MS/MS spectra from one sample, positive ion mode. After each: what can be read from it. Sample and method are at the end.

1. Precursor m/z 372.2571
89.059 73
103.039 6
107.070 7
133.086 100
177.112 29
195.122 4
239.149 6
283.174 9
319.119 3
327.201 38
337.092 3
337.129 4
C16H38NO8+; most likely C16H34O8 as [M+NH4]+. No structure assigned. It comes off at 3.8 min.
Candidates for C16H34O8 [M+NH4]+, with the chance of each: CCOCCOCCOCCOCCOCCOCCOCCO (20%); none of these (80%)
Fragment ions: 89.059 = C4H9O2+; 103.039 = C4H7O3+; 107.070 = C4H11O3+; 133.086 = C6H13O3+; 177.112 = C8H17O4+; 195.122 = C8H19O5+; 239.149 = C10H23O6+; 283.174 = C12H27O7+; 327.201 = C14H31O8+

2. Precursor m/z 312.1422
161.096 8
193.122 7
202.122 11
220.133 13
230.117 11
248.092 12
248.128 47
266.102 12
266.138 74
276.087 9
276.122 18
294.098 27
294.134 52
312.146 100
No confident match or formula. It comes off at 3.9 min.

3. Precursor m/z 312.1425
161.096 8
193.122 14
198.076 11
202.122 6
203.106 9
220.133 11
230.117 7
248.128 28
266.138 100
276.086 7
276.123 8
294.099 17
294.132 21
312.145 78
Level 3: C15H21NO6 | [M+H]+ | 3-Pyrrolidineacetic acid, 2-carboxy-4-[(1Z,3E,5R)-5-carboxy-1-methyl-1,3-hexadien-1-yl]-, (2S,3S,4S)- or isomer | CC(=CC=CC(C)C(=O)O)C1CNC(C(=O)O)C1CC(=O)O. (Organic acids and derivatives / Carboxylic acids and derivatives). It comes off at 3.5 min.
Fragment ions: 161.096 = C11H13O+; 193.122 = C12H17O2+; 198.076 = C9H12NO4+; 202.122 = C13H16NO+; 203.106 = C13H15O2+; 220.133 = C13H18NO2+; 230.117 = C14H16NO2+; 248.128 = C14H18NO3+; 266.138 = C14H20NO4+; 294.132 = C15H20NO5+; 312.145 = C15H22NO6+ precursor

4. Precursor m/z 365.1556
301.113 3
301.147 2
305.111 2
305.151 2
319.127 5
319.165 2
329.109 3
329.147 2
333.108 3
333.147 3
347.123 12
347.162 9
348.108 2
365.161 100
Not annotated. It comes off at 4.0 min.

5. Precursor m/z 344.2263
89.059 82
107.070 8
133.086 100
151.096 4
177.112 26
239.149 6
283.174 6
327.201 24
heptaethylene glycol, OCCOCCOCCOCCOCCOCCOCCO; C14H30O8, [M+NH4]+. No standard was run. Likely class: Organooxygen compounds. It comes off at 3.5 min.
Candidates for C14H30O8 [M+NH4]+, with the chance of each: heptaethylene glycol, OCCOCCOCCOCCOCCOCCOCCO (96%); none of these (4%)
Fragment ions: 89.059 = C4H9O2+ (*CCOCCO); 107.070 = C4H11O3+ (*OCCOCCO); 133.086 = C6H13O3+ (*CCOCCOCCO); 177.112 = C8H17O4+ (*CCOCCOCCOCCO); 239.149 = C10H23O6+ (*OCCOCCOCCOCCOCCO); 283.174 = C12H27O7+ (*OCCOCCOCCOCCOCCOCCO); 327.201 = C14H31O8+

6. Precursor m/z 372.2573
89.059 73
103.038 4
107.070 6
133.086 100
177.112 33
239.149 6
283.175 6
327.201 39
C16H38NO8+; most likely C16H34O8 as [M+NH4]+. No structure assigned. Likely class: Organooxygen compounds. It comes off at 3.6 min.
Candidates for C16H34O8 [M+NH4]+, with the chance of each: CCOCCOCCOCCOCCOCCOCCOCCO (20%); none of these (80%)
Fragment ions: 89.059 = C4H9O2+; 103.038 = C4H7O3+; 107.070 = C4H11O3+; 133.086 = C6H13O3+; 177.112 = C8H17O4+; 239.149 = C10H23O6+; 283.175 = C12H27O7+; 327.201 = C14H31O8+

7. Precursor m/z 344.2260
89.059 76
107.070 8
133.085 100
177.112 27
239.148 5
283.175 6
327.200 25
heptaethylene glycol, OCCOCCOCCOCCOCCOCCOCCO; C14H30O8, [M+NH4]+. No standard was run. Likely class: Organooxygen compounds. It comes off at 3.8 min.
Candidates for C14H30O8 [M+NH4]+, with the chance of each: heptaethylene glycol, OCCOCCOCCOCCOCCOCCOCCO (96%); none of these (4%)
Fragment ions: 89.059 = C4H9O2+ (*CCOCCO); 107.070 = C4H11O3+ (*OCCOCCO); 133.085 = C6H13O3+ (*CCOCCOCCO); 177.112 = C8H17O4+ (*CCOCCOCCOCCO); 239.148 = C10H23O6+ (*OCCOCCOCCOCCOCCO); 283.175 = C12H27O7+ (*OCCOCCOCCOCCOCCOCCO); 327.200 = C14H31O8+

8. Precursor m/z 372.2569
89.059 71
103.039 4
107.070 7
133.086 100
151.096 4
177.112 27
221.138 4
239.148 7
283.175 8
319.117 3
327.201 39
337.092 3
C16H38NO8+; most likely C16H34O8 as [M+NH4]+. No structure assigned. Likely class: Organooxygen compounds. It comes off at 3.6 min.
Candidates for C16H34O8 [M+NH4]+, with the chance of each: CCOCCOCCOCCOCCOCCOCCOCCO (20%); none of these (80%)
Fragment ions: 89.059 = C4H9O2+; 103.039 = C4H7O3+; 107.070 = C4H11O3+; 133.086 = C6H13O3+; 177.112 = C8H17O4+; 239.148 = C10H23O6+; 283.175 = C12H27O7+; 327.201 = C14H31O8+

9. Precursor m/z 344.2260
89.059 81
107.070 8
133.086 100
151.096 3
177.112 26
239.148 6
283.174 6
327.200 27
heptaethylene glycol, OCCOCCOCCOCCOCCOCCOCCO; C14H30O8, [M+NH4]+. No standard was run. Likely class: Organooxygen compounds. It comes off at 3.5 min.
Candidates for C14H30O8 [M+NH4]+, with the chance of each: heptaethylene glycol, OCCOCCOCCOCCOCCOCCOCCO (96%); none of these (4%)
Fragment ions: 89.059 = C4H9O2+ (*CCOCCO); 107.070 = C4H11O3+ (*OCCOCCO); 133.086 = C6H13O3+ (*CCOCCOCCO); 177.112 = C8H17O4+ (*CCOCCOCCOCCO); 239.148 = C10H23O6+ (*OCCOCCOCCOCCOCCO); 283.174 = C12H27O7+ (*OCCOCCOCCOCCOCCOCCO); 327.200 = C14H31O8+

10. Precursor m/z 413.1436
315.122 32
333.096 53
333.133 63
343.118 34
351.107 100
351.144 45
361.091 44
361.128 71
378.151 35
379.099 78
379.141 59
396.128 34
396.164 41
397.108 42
Not annotated. It comes off at 3.6 min.

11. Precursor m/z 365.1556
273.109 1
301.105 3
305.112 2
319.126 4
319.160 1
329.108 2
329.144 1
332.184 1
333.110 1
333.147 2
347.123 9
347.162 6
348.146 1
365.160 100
Unassigned. It comes off at 4.0 min.

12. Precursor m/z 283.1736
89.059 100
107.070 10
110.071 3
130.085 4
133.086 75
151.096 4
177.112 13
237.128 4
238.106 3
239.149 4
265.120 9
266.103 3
Tentative: Hexaethylene glycol (C12H26O7, [M+H]+), OCCOCCOCCOCCOCCOCCO, or a close isomer. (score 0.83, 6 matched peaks). It comes off at 3.4 min.
Fragment ions: 89.059 = C4H9O2+; 133.086 = C6H13O3+; 151.096 = C6H15O4+; 177.112 = C8H17O4+; 239.149 = C10H23O6+

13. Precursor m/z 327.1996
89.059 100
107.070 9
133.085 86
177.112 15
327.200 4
The ion is C14H31O8+. It comes off at 4.0 min.
Fragment ions: 89.059 = C4H9O2+; 107.070 = C4H11O3+; 133.085 = C6H13O3+; 177.112 = C8H17O4+; 327.200 = C14H31O8+ precursor

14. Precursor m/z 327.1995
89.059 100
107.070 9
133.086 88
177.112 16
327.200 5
The ion is C14H31O8+. It comes off at 3.8 min.
Fragment ions: 89.059 = C4H9O2+; 107.070 = C4H11O3+; 133.086 = C6H13O3+; 177.112 = C8H17O4+; 327.200 = C14H31O8+ precursor

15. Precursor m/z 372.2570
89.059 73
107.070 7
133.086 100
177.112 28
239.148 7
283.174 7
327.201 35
C16H38NO8+; most likely C16H34O8 as [M+NH4]+. No structure assigned. It comes off at 4.0 min.
Candidates for C16H34O8 [M+NH4]+, with the chance of each: CCOCCOCCOCCOCCOCCOCCOCCO (20%); none of these (80%)
Fragment ions: 89.059 = C4H9O2+; 107.070 = C4H11O3+; 133.086 = C6H13O3+; 177.112 = C8H17O4+; 239.148 = C10H23O6+; 283.174 = C12H27O7+; 327.201 = C14H31O8+

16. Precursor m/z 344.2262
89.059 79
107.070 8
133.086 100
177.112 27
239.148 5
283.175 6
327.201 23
heptaethylene glycol, OCCOCCOCCOCCOCCOCCOCCO; C14H30O8, [M+NH4]+. No standard was run. Likely class: Organooxygen compounds. It comes off at 3.9 min.
Candidates for C14H30O8 [M+NH4]+, with the chance of each: heptaethylene glycol, OCCOCCOCCOCCOCCOCCOCCO (96%); none of these (4%)
Fragment ions: 89.059 = C4H9O2+ (*CCOCCO); 107.070 = C4H11O3+ (*OCCOCCO); 133.086 = C6H13O3+ (*CCOCCOCCO); 177.112 = C8H17O4+ (*CCOCCOCCOCCO); 239.148 = C10H23O6+ (*OCCOCCOCCOCCOCCO); 283.175 = C12H27O7+ (*OCCOCCOCCOCCOCCOCCO); 327.201 = C14H31O8+

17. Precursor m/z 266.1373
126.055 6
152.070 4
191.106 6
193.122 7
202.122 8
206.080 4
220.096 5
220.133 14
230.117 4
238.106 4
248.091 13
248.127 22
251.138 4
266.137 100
The ion is C14H20NO4+. It comes off at 3.7 min.
Fragment ions: 126.055 = C6H8NO2+; 152.070 = C8H10NO2+; 191.106 = C12H15O2+; 193.122 = C12H17O2+; 202.122 = C13H16NO+; 206.080 = C11H12NO3+; 220.096 = C12H14NO3+; 220.133 = C13H18NO2+; 230.117 = C14H16NO2+; 238.106 = C12H16NO4+; 248.127 = C14H18NO3+; 266.137 = C14H20NO4+ precursor

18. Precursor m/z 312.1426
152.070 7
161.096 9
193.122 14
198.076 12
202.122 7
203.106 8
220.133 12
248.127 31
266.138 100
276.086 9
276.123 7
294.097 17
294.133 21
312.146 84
Level 3: C15H21NO6 | [M+H]+ | 3-Pyrrolidineacetic acid, 2-carboxy-4-[(1Z,3E,5R)-5-carboxy-1-methyl-1,3-hexadien-1-yl]-, (2S,3S,4S)- or isomer | CC(=CC=CC(C)C(=O)O)C1CNC(C(=O)O)C1CC(=O)O. It comes off at 3.5 min.
Fragment ions: 152.070 = C8H10NO2+; 161.096 = C11H13O+; 193.122 = C12H17O2+; 198.076 = C9H12NO4+; 202.122 = C13H16NO+; 203.106 = C13H15O2+; 220.133 = C13H18NO2+; 248.127 = C14H18NO3+; 266.138 = C14H20NO4+; 294.133 = C15H20NO5+; 312.146 = C15H22NO6+ precursor

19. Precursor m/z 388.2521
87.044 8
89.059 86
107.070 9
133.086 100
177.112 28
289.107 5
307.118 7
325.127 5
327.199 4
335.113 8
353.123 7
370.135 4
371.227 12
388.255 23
Octaethylene glycol, OCCOCCOCCOCCOCCOCCOCCOCCO or a close isomer (C16H34O9, [M+NH4]+). Likely class: Organooxygen compounds. It comes off at 3.8 min.
Candidates for C16H34O9 [M+NH4]+, with the chance of each: Octaethylene glycol, OCCOCCOCCOCCOCCOCCOCCOCCO (45%); none of these (55%)
Fragment ions: 87.044 = C4H7O2+; 89.059 = C4H9O2+; 107.070 = C4H11O3+; 133.086 = C6H13O3+; 177.112 = C8H17O4+; 327.199 = C14H31O8+; 371.227 = C16H35O9+; 388.255 = C16H38NO9+ precursor

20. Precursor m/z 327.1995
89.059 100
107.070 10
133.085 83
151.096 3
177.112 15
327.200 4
The ion is C14H31O8+. Likely class: Organooxygen compounds. It comes off at 3.8 min.
Fragment ions: 89.059 = C4H9O2+; 107.070 = C4H11O3+; 133.085 = C6H13O3+; 177.112 = C8H17O4+; 327.200 = C14H31O8+ precursor

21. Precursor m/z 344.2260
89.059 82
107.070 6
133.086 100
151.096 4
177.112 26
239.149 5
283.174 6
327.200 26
heptaethylene glycol, OCCOCCOCCOCCOCCOCCOCCO; C14H30O8, [M+NH4]+. No standard was run. Likely class: Organooxygen compounds. It comes off at 4.0 min.
Candidates for C14H30O8 [M+NH4]+, with the chance of each: heptaethylene glycol, OCCOCCOCCOCCOCCOCCOCCO (96%); none of these (4%)
Fragment ions: 89.059 = C4H9O2+ (*CCOCCO); 107.070 = C4H11O3+ (*OCCOCCO); 133.086 = C6H13O3+ (*CCOCCOCCO); 177.112 = C8H17O4+ (*CCOCCOCCOCCO); 239.149 = C10H23O6+ (*OCCOCCOCCOCCOCCO); 283.174 = C12H27O7+ (*OCCOCCOCCOCCOCCOCCO); 327.200 = C14H31O8+

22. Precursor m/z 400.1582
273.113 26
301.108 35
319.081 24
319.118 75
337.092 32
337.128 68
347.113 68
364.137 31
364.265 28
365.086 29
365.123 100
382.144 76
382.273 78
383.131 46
The ion is C18H26NO9+. It comes off at 3.6 min.
Fragment ions: 319.081 = C16H15O7+; 319.118 = C17H19O6+; 337.092 = C16H17O8+; 337.128 = C17H21O7+; 364.137 = C18H22NO7+; 365.123 = C18H21O8+; 383.131 = C18H23O9+

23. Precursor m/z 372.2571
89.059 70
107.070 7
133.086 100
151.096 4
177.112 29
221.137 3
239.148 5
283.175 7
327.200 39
C16H38NO8+; most likely C16H34O8 as [M+NH4]+. No structure assigned. Likely class: Organooxygen compounds. It comes off at 4.0 min.
Candidates for C16H34O8 [M+NH4]+, with the chance of each: CCOCCOCCOCCOCCOCCOCCOCCO (20%); none of these (80%)
Fragment ions: 89.059 = C4H9O2+; 107.070 = C4H11O3+; 133.086 = C6H13O3+; 177.112 = C8H17O4+; 239.148 = C10H23O6+; 283.175 = C12H27O7+; 327.200 = C14H31O8+

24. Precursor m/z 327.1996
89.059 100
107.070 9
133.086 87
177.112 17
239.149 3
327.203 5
The ion is C14H31O8+. Likely class: Organooxygen compounds. It comes off at 3.6 min.
Fragment ions: 89.059 = C4H9O2+; 107.070 = C4H11O3+; 133.086 = C6H13O3+; 177.112 = C8H17O4+; 327.203 = C14H31O8+ precursor

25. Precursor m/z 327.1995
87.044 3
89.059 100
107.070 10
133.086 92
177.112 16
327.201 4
The ion is C14H31O8+. It comes off at 4.0 min.
Fragment ions: 89.059 = C4H9O2+; 107.070 = C4H11O3+; 133.086 = C6H13O3+; 177.112 = C8H17O4+; 327.201 = C14H31O8+ precursor

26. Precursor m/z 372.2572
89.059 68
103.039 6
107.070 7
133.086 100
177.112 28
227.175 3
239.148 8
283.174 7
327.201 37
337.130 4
C16H38NO8+; most likely C16H34O8 as [M+NH4]+. No structure assigned. Likely class: Organooxygen compounds. It comes off at 3.8 min.
Candidates for C16H34O8 [M+NH4]+, with the chance of each: CCOCCOCCOCCOCCOCCOCCOCCO (20%); none of these (80%)
Fragment ions: 89.059 = C4H9O2+; 103.039 = C4H7O3+; 107.070 = C4H11O3+; 133.086 = C6H13O3+; 177.112 = C8H17O4+; 239.148 = C10H23O6+; 283.174 = C12H27O7+; 327.201 = C14H31O8+

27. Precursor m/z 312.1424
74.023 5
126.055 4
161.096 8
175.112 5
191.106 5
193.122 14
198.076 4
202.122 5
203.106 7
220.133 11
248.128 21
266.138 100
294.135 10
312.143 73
Level 2: 3-Pyrrolidineacetic acid, 2-carboxy-4-[(1Z,3E,5R)-5-carboxy-1-methyl-1,3-hexadien-1-yl]-, (2S,3S,4S)- | C15H21NO6 | [M+H]+ | CC(=CC=CC(C)C(=O)O)C1CNC(C(=O)O)C1CC(=O)O. Class: Organic acids and derivatives > Carboxylic acids and derivatives. It comes off at 3.7 min.
Fragment ions: 74.023 = C2H4NO2+; 126.055 = C6H8NO2+; 161.096 = C11H13O+; 175.112 = C12H15O+; 191.106 = C12H15O2+; 193.122 = C12H17O2+; 198.076 = C9H12NO4+; 202.122 = C13H16NO+; 203.106 = C13H15O2+; 220.133 = C13H18NO2+; 248.128 = C14H18NO3+; 266.138 = C14H20NO4+; 312.143 = C15H22NO6+ precursor

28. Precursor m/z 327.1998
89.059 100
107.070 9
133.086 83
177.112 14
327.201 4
The ion is C14H31O8+. It comes off at 3.5 min.
Fragment ions: 89.059 = C4H9O2+; 107.070 = C4H11O3+; 133.086 = C6H13O3+; 177.112 = C8H17O4+; 327.201 = C14H31O8+ precursor

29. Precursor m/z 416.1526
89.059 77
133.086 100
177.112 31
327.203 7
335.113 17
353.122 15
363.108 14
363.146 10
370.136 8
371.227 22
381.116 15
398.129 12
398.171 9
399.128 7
C18H26NO10+; most likely C18H22O10 as [M+NH4]+. No structure assigned. It comes off at 3.9 min.
Fragment ions: 89.059 = C4H9O2+; 133.086 = C6H13O3+; 177.112 = C8H17O4+; 353.122 = C17H21O8+; 381.116 = C18H21O9+; 399.128 = C18H23O10+

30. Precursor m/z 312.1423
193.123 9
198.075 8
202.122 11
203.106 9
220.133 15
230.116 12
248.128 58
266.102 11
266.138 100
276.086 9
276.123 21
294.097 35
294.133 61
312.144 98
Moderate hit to 3-Pyrrolidineacetic acid, 2-carboxy-4-[(1Z,3E,5R)-5-carboxy-1-methyl-1,3-hexadien-1-yl]-, (2S,3S,4S)-, CC(=CC=CC(C)C(=O)O)C1CNC(C(=O)O)C1CC(=O)O; C15H21NO6 as [M+H]+. The formula is firmer than the structure. It comes off at 3.9 min.
Fragment ions: 198.075 = C9H12NO4+; 202.122 = C13H16NO+; 203.106 = C13H15O2+; 220.133 = C13H18NO2+; 230.116 = C14H16NO2+; 248.128 = C14H18NO3+; 266.138 = C14H20NO4+; 294.133 = C15H20NO5+; 312.144 = C15H22NO6+ precursor

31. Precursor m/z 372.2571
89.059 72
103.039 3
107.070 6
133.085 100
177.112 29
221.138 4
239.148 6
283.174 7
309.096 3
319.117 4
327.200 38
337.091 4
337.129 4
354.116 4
C16H38NO8+; most likely C16H34O8 as [M+NH4]+. No structure assigned. Likely class: Organooxygen compounds. It comes off at 3.4 min.
Candidates for C16H34O8 [M+NH4]+, with the chance of each: CCOCCOCCOCCOCCOCCOCCOCCO (20%); none of these (80%)
Fragment ions: 89.059 = C4H9O2+; 107.070 = C4H11O3+; 133.085 = C6H13O3+; 177.112 = C8H17O4+; 239.148 = C10H23O6+; 283.174 = C12H27O7+; 327.200 = C14H31O8+

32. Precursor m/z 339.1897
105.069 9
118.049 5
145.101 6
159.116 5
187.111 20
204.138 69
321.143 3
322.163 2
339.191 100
Best formula C17H26N2O5 as [M+H]+; not identified further. It comes off at 4.0 min.
Fragment ions: 105.069 = C8H9+; 118.049 = C4H8NO3+; 145.101 = C11H13+; 159.116 = C12H15+; 187.111 = C13H15O+; 204.138 = C13H18NO+; 339.191 = C17H27N2O5+ precursor

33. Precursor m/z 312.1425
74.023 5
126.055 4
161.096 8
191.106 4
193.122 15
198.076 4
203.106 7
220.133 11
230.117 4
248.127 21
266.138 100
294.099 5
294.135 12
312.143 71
Neutral formula C15H21NO6 ([M+H]+); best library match 3-Pyrrolidineacetic acid, 2-carboxy-4-[(1Z,3E,5R)-5-carboxy-1-methyl-1,3-hexadien-1-yl]-, (2S,3S,4S)-, SMILES CC(=CC=CC(C)C(=O)O)C1CNC(C(=O)O)C1CC(=O)O. It comes off at 3.6 min.
Fragment ions: 74.023 = C2H4NO2+; 126.055 = C6H8NO2+; 161.096 = C11H13O+; 191.106 = C12H15O2+; 193.122 = C12H17O2+; 198.076 = C9H12NO4+; 203.106 = C13H15O2+; 220.133 = C13H18NO2+; 230.117 = C14H16NO2+; 248.127 = C14H18NO3+; 266.138 = C14H20NO4+; 312.143 = C15H22NO6+ precursor

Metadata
Source given for the study: environmental samples
Acquired on: LTQ Orbitrap Elite
Extract: solid phase extraction, PPL 200 mg
Material: bulk seawater dissolved organic matter
Project: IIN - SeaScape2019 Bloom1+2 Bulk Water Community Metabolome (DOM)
